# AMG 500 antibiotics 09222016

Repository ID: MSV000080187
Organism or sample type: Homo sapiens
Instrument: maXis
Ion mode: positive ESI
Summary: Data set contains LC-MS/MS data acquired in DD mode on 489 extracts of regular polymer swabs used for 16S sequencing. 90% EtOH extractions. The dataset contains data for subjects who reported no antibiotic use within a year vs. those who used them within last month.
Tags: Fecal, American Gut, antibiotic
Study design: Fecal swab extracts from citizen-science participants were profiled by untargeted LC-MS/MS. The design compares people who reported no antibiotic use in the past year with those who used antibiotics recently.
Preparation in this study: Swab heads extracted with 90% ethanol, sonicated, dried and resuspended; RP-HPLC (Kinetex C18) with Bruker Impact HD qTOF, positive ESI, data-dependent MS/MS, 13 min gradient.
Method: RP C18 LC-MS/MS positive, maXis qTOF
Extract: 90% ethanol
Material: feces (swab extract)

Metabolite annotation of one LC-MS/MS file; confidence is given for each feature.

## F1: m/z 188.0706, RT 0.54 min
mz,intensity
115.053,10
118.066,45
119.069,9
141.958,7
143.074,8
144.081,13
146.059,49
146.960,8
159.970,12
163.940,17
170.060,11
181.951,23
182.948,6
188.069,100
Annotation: Composition C11H10NO2+; not identified further. Confidence 0.99.
Peak assignments: 188.069 C11H10NO2+ (precursor) | 170.060 C11H8NO+ (H2O lost) | 146.059 C9H8NO+ (C2H2O lost) | 144.081 C10H10N+ (CO2 lost) | 143.074 C10H9N+• | 118.066 C8H8N+ (C3H2O2 lost)

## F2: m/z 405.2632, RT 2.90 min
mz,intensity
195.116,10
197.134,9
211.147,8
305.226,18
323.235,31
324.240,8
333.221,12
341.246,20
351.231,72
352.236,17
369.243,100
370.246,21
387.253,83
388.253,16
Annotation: Level 3: C24H36O5 | [M+H]+ | 3a-7,12-diketo-cholanic-acid or isomer | CC(CCC(=O)O)C1CCC2C3C(=O)CC4CC(O)CCC4(C)C3CC(=O)C12C. Class: Lipids and lipid-like molecules / Steroids and steroid derivatives.
Peak assignments: 387.253 C24H35O4+ (H2O lost) | 369.243 C24H33O3+ (2 H2O lost) | 351.231 C24H31O2+ (3 H2O lost) | 341.246 C23H33O2+ (CH2O2 + H2O lost) | 333.221 C24H29O+ (H8O4 lost) | 323.235 C23H31O+ (CH6O4 lost) | 305.226 C23H29+ | 211.147 C16H19+ | 195.116 C15H15+

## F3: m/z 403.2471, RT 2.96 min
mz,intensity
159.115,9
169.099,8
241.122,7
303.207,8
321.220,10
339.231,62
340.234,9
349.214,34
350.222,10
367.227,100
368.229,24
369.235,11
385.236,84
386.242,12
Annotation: C24H34O5, [M+H]+: Dehydrocholic acid or an isomer (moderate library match). CC(CCC(=O)O)C1CCC2C3C(=O)CC4CC(=O)CCC4(C)C3CC(=O)C12C. Compound class: Steroids and steroid derivatives.
Peak assignments: 385.236 C24H33O4+ (H2O lost) | 367.227 C24H31O3+ (2 H2O lost) | 349.214 C24H29O2+ (3 H2O lost) | 339.231 C23H31O2+ (CH2O2 + H2O lost) | 321.220 C23H29O+ (CH6O4 lost) | 241.122 C16H17O2+
